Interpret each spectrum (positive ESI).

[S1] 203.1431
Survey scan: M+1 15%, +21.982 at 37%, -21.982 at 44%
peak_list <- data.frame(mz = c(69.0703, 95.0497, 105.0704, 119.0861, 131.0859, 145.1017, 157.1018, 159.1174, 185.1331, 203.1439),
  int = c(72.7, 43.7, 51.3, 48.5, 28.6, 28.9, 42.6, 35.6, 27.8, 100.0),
  annotation = c("C5H9+", "C6H7O+", "C8H9+ (loss of C6H10O)", "C9H11+ (loss of C5H8O)", "C10H11+ (loss of C4H8O)", "C11H13+ (loss of C3H6O)", "C12H13+ (loss of C2H6O)", "C12H15+ (loss of C2H4O)", "C14H17+ (loss of H2O)", "C14H19O+ precursor"))
Result: Composition C14H19O+; not identified further. Retention 598 s. Collision energy 35.

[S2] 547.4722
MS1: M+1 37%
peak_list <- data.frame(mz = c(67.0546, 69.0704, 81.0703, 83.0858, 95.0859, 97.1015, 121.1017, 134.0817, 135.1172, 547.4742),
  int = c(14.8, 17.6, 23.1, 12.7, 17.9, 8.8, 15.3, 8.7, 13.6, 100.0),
  annotation = c("C5H7+", "C5H9+", "C6H9+", "C6H11+", "C7H11+", "C7H13+", "C9H13+", NA, "C10H15+", "C35H63O4+ precursor"))
Result: Composition C35H63O4+; not identified further. Retention 600 s. Collision energy 35.

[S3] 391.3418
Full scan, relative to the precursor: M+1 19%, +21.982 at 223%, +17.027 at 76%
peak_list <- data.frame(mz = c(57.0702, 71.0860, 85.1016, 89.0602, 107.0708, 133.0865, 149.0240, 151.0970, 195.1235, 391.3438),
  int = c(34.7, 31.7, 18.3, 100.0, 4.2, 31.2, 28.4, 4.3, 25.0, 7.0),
  annotation = c("C4H9+", "C5H11+", "C6H13+", NA, "C4H11O3+", NA, NA, "C6H15O4+", "C8H19O5+", "C22H47O5+ precursor"))
Result: Composition C22H47O5+; not identified further. Retention 603 s. Collision energy 35.

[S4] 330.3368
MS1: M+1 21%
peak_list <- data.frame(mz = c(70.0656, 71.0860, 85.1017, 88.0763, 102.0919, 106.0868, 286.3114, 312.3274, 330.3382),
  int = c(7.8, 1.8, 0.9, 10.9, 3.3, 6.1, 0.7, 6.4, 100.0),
  annotation = c("C4H8N+", "C5H11+", "C6H13+", "C4H10NO+", "C5H12NO+", "C4H12NO2+", "C18H40NO+ (loss of C2H4O)", "C20H42NO+ (loss of H2O)", "C20H44NO2+ precursor"))
Result: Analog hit: 2,2'-(Tetradecylimino)diethanol | CCCCCCCCCCCCCCN(CCO)CCO | [M+H]+ | delta +28.0313 | +C2H4. (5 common, 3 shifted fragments) Formula C20H43NO2, [M+H]+. Reads as C2H4 more (chain two carbons longer, or two methyls). The link is tentative. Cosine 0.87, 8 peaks. Retention 604 s. Collision energy 35.

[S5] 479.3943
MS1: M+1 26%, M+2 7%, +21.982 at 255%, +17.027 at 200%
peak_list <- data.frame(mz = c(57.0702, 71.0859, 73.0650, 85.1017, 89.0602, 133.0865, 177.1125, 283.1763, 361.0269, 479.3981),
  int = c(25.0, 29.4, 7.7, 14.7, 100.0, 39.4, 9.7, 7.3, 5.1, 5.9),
  annotation = c("C4H9+", "C5H11+", "C4H9O+", "C6H13+", NA, NA, NA, "C12H27O7+", NA, "C26H55O7+ precursor"))
Result: Composition C26H55O7+; not identified further. Class: Organooxygen compounds. Retention 604 s. Collision energy 35.

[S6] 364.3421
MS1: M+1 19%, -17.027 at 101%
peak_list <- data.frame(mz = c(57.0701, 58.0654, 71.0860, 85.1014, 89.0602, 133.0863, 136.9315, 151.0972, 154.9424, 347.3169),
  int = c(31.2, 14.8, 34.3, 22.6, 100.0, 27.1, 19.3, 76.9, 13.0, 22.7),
  annotation = c("C4H9+", NA, "C5H11+", "C6H13+", NA, NA, NA, "C6H15O4+", NA, "C20H43O4+ (loss of NH3)"))
Result: Likely formula C20H42O4 ([M+NH4]+, ion C20H46NO4+). Retention 605 s. Collision energy 35.
Structure candidates for C20H42O4 [M+NH4]+, most likely first: 2-[2-(2-tetradecoxyethoxy)ethoxy]ethanol, CCCCCCCCCCCCCCOCCOCCOCCO, p=50%; something else, p=50%

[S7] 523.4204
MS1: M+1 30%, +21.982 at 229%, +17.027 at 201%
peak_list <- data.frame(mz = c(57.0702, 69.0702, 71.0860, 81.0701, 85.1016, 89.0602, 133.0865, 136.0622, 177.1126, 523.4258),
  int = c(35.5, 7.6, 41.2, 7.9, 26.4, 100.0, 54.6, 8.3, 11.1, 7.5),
  annotation = c("C4H9+", "C5H9+", "C5H11+", "C6H9+", "C6H13+", NA, NA, NA, NA, "C28H59O8+ precursor"))
Result: Composition C28H59O8+; not identified further. Retention 605 s. Collision energy 35.

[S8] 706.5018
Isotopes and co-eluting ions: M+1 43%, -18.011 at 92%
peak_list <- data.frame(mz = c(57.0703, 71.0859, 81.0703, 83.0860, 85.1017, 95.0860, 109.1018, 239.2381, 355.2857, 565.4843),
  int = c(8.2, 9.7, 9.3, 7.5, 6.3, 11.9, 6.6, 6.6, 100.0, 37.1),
  annotation = c("C4H9+", "C5H11+", "C6H9+", "C6H11+", "C6H13+", "C7H11+", "C8H13+", "C16H31O+", "C21H39O4+", "C35H65O5+"))
Result: Best ion formula, uncertain: C37H73NO9P+. Retention 608 s. Collision energy 35.

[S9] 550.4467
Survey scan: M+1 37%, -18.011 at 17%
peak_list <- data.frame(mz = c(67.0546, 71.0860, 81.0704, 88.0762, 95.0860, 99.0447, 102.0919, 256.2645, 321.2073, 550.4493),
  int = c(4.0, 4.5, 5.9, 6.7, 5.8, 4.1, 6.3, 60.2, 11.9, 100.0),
  annotation = c("C5H7+", "C5H11+", "C6H9+", "C4H10NO+", "C7H11+", "C5H7O2+", "C5H12NO+", "C16H34NO+", "C19H29O4+", "C33H60NO5+ precursor"))
Result: Best ion formula, uncertain: C33H60NO5+. Retention 610 s. Collision energy 35.

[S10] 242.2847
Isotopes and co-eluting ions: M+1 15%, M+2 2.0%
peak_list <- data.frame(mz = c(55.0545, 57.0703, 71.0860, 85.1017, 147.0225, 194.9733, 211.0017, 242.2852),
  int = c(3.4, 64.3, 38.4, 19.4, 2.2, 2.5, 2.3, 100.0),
  annotation = c("C4H7+", "C4H9+", "C5H11+", "C6H13+", NA, NA, NA, "C16H36N+ precursor"))
Result: Composition C16H36N+; not identified further. Retention 611 s. Collision energy 35.

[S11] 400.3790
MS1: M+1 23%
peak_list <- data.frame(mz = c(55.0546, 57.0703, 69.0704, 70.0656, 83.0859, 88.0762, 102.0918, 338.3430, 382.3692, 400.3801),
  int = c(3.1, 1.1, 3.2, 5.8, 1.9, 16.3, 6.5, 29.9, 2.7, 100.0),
  annotation = c("C4H7+", NA, "C5H9+", "C4H8N+", "C6H11+", "C4H10NO+", "C5H12NO+", "C22H44NO+ (loss of C2H6O2)", "C24H48NO2+ (loss of H2O)", "C24H50NO3+ precursor"))
Result: Likely formula C24H49NO3 ([M+H]+, ion C24H50NO3+). Retention 611 s. Collision energy 35.
Structure candidates, most likely first: CCCCCCCCC=CCCCCCCCCN(CCO)CCOCCO as [M+H]+, p=34%; tris(2-hydroxyethyl)-[(Z)-octadec-9-enyl]azanium, CCCCCCCCC=CCCCCCCCC[N+](CCO)(CCO)CCO as [M]+, p=4%; something else, p=62%

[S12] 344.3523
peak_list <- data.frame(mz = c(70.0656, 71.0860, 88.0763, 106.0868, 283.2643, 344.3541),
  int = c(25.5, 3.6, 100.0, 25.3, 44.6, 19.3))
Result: Composition C21H46NO2+; not identified further. Retention 615 s. Collision energy 35.

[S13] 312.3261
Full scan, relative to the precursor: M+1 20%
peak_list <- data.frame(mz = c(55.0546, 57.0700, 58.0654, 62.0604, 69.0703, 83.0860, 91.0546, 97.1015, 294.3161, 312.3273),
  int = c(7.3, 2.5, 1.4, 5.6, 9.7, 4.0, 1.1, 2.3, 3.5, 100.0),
  annotation = c("C4H7+", "C4H9+", "C3H8N+", "C2H8NO+", "C5H9+", "C6H11+", NA, "C7H13+", "C20H40N+ (loss of H2O)", "C20H42NO+ precursor"))
Result: Composition C20H42NO+; not identified further. Retention 615 s. Collision energy 35.

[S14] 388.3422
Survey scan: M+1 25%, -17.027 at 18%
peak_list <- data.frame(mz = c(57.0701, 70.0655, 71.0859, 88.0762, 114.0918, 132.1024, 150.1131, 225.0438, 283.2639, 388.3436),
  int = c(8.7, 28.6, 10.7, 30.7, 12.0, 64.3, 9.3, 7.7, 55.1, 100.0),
  annotation = c("C4H9+", "C4H8N+", "C5H11+", "C4H10NO+", "C6H12NO+", "C6H14NO2+", "C6H16NO3+", NA, "C18H35O2+", "C22H46NO4+ precursor"))
Result: Composition C22H46NO4+; not identified further. Class: Fatty Acyls. Retention 615 s. Collision energy 35.

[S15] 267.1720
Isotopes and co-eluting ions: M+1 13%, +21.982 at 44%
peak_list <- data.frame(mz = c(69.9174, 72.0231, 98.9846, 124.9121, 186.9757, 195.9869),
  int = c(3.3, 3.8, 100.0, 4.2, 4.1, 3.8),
  annotation = c(NA, NA, "H4O4P+", NA, NA, NA))
Result: Composition C12H28O4P+; not identified further. Class: Organic phosphoric acids and derivatives. Retention 615 s. Collision energy 35.
Structure candidates for C12H27O4P [M+H]+, most likely first: Tributyl phosphate, CCCCOP(=O)(OCCCC)OCCCC, p=30%; Triisobutyl phosphate, CC(C)COP(=O)(OCC(C)C)OCC(C)C, p=5%; something else, p=65%

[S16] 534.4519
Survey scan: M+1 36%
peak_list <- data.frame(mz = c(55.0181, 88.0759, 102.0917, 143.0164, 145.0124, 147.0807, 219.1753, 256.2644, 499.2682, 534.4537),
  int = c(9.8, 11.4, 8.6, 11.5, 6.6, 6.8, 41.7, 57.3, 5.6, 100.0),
  annotation = c("C3H3O+", "C4H10NO+", "C5H12NO+", NA, NA, "C10H11O+", "C15H23O+", "C16H34NO+", NA, "C33H60NO4+ precursor"))
Result: Best ion formula, uncertain: C33H60NO4+. Retention 619 s. Collision energy 35.

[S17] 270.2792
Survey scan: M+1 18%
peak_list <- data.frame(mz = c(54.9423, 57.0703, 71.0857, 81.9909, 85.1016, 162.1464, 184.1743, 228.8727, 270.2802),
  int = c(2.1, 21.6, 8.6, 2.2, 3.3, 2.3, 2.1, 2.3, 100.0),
  annotation = c(NA, "C4H9+", "C5H11+", NA, "C6H13+", NA, NA, NA, "C17H36NO+ precursor"))
Result: Composition C17H36NO+; not identified further. Retention 622 s. Collision energy 35.

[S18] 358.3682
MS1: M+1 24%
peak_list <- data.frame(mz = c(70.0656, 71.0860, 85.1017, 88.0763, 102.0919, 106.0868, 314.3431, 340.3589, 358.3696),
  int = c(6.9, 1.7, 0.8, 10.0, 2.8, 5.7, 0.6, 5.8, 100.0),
  annotation = c("C4H8N+", "C5H11+", "C6H13+", "C4H10NO+", "C5H12NO+", "C4H12NO2+", "C20H44NO+ (loss of C2H4O)", "C22H46NO+ (loss of H2O)", "C22H48NO2+ precursor"))
Result: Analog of Lauryldiethanolamine (CCCCCCCCCCCCN(CCO)CCO); mass difference +84.0939, +C6H12. (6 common, 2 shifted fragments) So [M+H]+ of C22H47NO2. Suggests C6H12 more (longer chain). Treat the relationship as a lead only. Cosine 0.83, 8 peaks. Retention 623 s. Collision energy 35.

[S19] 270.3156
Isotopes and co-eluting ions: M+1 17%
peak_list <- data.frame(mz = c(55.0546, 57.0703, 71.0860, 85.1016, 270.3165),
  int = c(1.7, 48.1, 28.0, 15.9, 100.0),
  annotation = c(NA, "C4H9+", "C5H11+", "C6H13+", "C18H40N+ precursor"))
Result: Composition C18H40N+; not identified further. Class: Organonitrogen compounds. Retention 631 s. Collision energy 35.

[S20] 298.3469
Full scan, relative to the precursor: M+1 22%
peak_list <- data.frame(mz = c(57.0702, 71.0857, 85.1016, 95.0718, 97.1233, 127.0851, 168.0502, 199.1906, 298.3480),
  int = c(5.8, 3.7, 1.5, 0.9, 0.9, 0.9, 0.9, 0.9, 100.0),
  annotation = c("C4H9+", "C5H11+", "C6H13+", NA, NA, NA, NA, NA, "C20H44N+ precursor"))
Result: Composition C20H44N+; not identified further. Retention 632 s. Collision energy 35.

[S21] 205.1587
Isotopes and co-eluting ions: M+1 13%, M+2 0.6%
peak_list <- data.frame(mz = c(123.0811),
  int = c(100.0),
  annotation = c("C8H11O+ (loss of C6H10)"))
Result: Composition C14H21O+; not identified further. Retention 632 s. Collision energy 35.

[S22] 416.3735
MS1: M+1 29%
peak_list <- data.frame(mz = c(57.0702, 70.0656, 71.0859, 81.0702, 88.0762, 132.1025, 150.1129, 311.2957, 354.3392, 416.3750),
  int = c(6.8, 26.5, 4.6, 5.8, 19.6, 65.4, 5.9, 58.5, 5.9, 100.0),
  annotation = c("C4H9+", "C4H8N+", "C5H11+", "C6H9+", "C4H10NO+", "C6H14NO2+", "C6H16NO3+", "C20H39O2+", "C22H44NO2+ (loss of C2H6O2)", "C24H50NO4+ precursor"))
Result: Composition C24H50NO4+; not identified further. Class: Fatty Acyls. Retention 635 s. Collision energy 35.

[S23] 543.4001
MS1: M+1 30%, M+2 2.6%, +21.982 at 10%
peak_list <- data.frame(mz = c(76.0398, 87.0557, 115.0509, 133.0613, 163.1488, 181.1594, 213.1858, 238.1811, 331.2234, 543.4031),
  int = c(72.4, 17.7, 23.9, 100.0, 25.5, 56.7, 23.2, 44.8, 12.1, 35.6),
  annotation = c("C2H6NO2+", "C3H7N2O+", "C4H7N2O2+", "C4H9N2O3+", "C12H19+", "C12H21O+", "C13H25O2+", "C14H24NO2+", "C16H31N2O5+", "C29H55N2O7+ precursor"))
Result: Likely formula C29H54N2O7 ([M+H]+, ion C29H55N2O7+). Retention 636 s. Collision energy 35.

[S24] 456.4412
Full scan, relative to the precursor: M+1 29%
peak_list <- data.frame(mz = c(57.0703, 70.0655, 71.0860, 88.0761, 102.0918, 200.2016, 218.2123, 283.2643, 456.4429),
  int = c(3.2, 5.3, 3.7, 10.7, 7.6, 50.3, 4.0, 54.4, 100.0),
  annotation = c("C4H9+", NA, "C5H11+", NA, NA, "C12H26NO+", "C12H28NO2+", "C18H35O2+", "C28H58NO3+ precursor"))
Result: Best ion formula, uncertain: C28H58NO3+. Retention 650 s. Collision energy 35.

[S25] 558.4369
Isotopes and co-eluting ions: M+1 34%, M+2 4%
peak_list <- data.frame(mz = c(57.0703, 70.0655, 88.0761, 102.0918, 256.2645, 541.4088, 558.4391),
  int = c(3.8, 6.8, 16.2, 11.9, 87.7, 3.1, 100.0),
  annotation = c("C4H9+", NA, NA, NA, "C16H34NO+", NA, "C31H60NO7+ precursor"))
Result: Precursor ion composition C31H60NO7+; no structure assigned. Retention 656 s. Collision energy 35.

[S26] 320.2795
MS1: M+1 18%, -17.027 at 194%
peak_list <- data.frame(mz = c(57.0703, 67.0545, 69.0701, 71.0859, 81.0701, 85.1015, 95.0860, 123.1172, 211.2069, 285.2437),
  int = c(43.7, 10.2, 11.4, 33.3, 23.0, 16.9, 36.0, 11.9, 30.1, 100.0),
  annotation = c("C4H9+", "C5H7+", "C5H9+", "C5H11+", "C6H9+", "C6H13+", "C7H11+", "C9H15+", "C14H27O+", "C17H33O3+ (loss of H2O + NH3)"))
Result: Composition C17H38NO4+; not identified further. Class: Glycerolipids. Retention 658 s. Collision energy 35.

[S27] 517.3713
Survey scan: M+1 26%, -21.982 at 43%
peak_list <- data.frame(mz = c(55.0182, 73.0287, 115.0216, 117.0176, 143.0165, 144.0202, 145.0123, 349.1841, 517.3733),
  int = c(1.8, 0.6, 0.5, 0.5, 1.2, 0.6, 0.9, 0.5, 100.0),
  annotation = c("C3H3O+", "C3H5O2+", NA, NA, NA, NA, "C3H6NaO5+", "C14H30NaO8+", "C26H54NaO8+ precursor"))
Result: Likely formula C26H54O8 ([M+Na]+, ion C26H54NaO8+). Another ion of the same compound would help confirm this. Retention 663 s. Collision energy 35.

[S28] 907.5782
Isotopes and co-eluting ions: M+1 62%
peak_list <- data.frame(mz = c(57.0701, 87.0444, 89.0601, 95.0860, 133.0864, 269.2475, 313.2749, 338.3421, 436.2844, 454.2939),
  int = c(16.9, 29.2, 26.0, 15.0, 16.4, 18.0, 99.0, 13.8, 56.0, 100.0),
  annotation = c("C4H9+", "C4H7O2+", "C4H9O2+", "C7H11+", "C6H13O3+", NA, "C19H37O3+", NA, "C21H43NO6P+", "C21H45NO7P+"))
Result: Composition C42H89N2O14P2+; not identified further. Retention 667 s. Collision energy 35.

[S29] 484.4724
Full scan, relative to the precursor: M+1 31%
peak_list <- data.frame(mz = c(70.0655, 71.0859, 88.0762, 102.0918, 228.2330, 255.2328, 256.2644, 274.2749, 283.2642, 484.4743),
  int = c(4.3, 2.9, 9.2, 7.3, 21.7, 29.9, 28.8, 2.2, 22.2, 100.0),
  annotation = c("C4H8N+", "C5H11+", "C4H10NO+", "C5H12NO+", "C14H30NO+", "C16H31O2+", "C16H34NO+", "C16H36NO2+", "C18H35O2+", "C30H62NO3+ precursor"))
Result: Best ion formula, uncertain: C30H62NO3+. Retention 667 s. Collision energy 35.

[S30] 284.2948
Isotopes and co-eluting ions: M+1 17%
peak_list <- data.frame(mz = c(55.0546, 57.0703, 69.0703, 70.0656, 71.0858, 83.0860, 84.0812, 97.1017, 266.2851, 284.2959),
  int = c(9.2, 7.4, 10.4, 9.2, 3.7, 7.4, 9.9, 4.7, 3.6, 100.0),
  annotation = c("C4H7+", "C4H9+", "C5H9+", "C4H8N+", "C5H11+", "C6H11+", "C5H10N+", "C7H13+", "C18H36N+ (loss of H2O)", "C18H38NO+ precursor"))
Result: Likely formula C18H37NO ([M+H]+, ion C18H38NO+). Retention 668 s. Collision energy 35.
Structure candidates for C18H37NO [M+H]+, most likely first: N-octadecylidenehydroxylamine, CCCCCCCCCCCCCCCCCC=NO, p=18%; something else, p=82%

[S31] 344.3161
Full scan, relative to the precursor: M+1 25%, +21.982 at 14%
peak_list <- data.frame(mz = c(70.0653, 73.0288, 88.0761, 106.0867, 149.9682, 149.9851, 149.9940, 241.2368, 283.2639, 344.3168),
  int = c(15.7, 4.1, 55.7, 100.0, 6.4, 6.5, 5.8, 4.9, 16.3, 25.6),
  annotation = c("C4H8N+", "C3H5O2+", "C4H10NO+", "C4H12NO2+", NA, NA, NA, NA, "C18H35O2+ (loss of C2H7NO)", "C20H42NO3+ precursor"))
Result: Likely formula C20H41NO3 ([M+H]+, ion C20H42NO3+). Class: Fatty Acyls. Retention 676 s. Collision energy 35.
Structure candidates for C20H41NO3 [M+H]+, most likely first: N,N-bis(2-hydroxyethyl)hexadecanamide, CCCCCCCCCCCCCCCC(=O)N(CCO)CCO, p=53%; something else, p=47%

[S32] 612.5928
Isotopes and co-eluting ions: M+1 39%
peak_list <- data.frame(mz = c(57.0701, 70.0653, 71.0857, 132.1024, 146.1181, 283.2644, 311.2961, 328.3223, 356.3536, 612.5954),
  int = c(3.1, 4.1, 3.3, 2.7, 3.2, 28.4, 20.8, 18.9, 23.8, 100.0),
  annotation = c("C4H9+", "C4H8N+", "C5H11+", "C6H14NO2+", "C7H16NO2+", "C18H35O2+", "C20H39O2+", "C20H42NO2+", "C22H46NO2+", "C38H78NO4+ precursor"))
Result: Best ion formula, uncertain: C38H78NO4+. Retention 679 s. Collision energy 35.

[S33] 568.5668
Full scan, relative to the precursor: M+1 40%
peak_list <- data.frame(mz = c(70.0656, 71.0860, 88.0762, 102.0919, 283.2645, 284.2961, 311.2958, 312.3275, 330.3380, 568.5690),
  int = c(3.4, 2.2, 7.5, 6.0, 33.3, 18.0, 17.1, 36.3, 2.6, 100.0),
  annotation = c(NA, "C5H11+", NA, NA, "C18H35O2+", "C18H38NO+", "C20H39O2+", "C20H42NO+", "C20H44NO2+", "C36H74NO3+ precursor"))
Result: Composition C36H74NO3+; not identified further. Class: Fatty Acyls. Retention 683 s. Collision energy 35.

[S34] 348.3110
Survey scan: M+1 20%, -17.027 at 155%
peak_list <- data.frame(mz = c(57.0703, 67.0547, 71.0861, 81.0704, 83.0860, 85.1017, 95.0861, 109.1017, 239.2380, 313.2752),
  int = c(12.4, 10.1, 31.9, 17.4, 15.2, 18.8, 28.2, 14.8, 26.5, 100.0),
  annotation = c(NA, NA, "C5H11+", "C6H9+", "C6H11+", "C6H13+", "C7H11+", "C8H13+", "C16H31O+", "C19H37O3+ (loss of H2O + NH3)"))
Result: Lipid MG 16:0 (C19H38O4, [M+NH4]+), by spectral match. Retention 700 s. Collision energy 35.

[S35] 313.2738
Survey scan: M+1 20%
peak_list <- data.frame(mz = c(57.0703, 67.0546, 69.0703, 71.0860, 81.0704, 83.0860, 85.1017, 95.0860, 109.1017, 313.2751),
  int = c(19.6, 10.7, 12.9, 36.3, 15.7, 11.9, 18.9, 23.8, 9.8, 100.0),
  annotation = c("C4H9+", "C5H7+", "C5H9+", "C5H11+", "C6H9+", "C6H11+", "C6H13+", "C7H11+", "C8H13+", "C19H37O3+ precursor"))
Result: Composition C19H37O3+; not identified further. Retention 700 s. Collision energy 35.

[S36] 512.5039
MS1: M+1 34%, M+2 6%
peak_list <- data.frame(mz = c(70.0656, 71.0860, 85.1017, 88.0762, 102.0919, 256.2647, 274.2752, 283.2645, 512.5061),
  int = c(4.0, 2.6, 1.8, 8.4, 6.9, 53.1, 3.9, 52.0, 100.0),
  annotation = c("C4H8N+", "C5H11+", NA, "C4H10NO+", "C5H12NO+", "C16H34NO+", "C16H36NO2+", "C18H35O2+", "C32H66NO3+ precursor"))
Result: Composition C32H66NO3+; not identified further. Retention 708 s. Collision energy 35.

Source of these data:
Species: Vibrio cholerae
Mass spectrometer: Thermo Fusion Orbitrap
Study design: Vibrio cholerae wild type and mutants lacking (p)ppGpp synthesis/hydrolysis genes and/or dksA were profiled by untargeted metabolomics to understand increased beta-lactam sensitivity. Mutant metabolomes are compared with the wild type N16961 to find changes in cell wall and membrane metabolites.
Method: rp pos
Material: bacterial cells
Strain: N16961 background
Sample: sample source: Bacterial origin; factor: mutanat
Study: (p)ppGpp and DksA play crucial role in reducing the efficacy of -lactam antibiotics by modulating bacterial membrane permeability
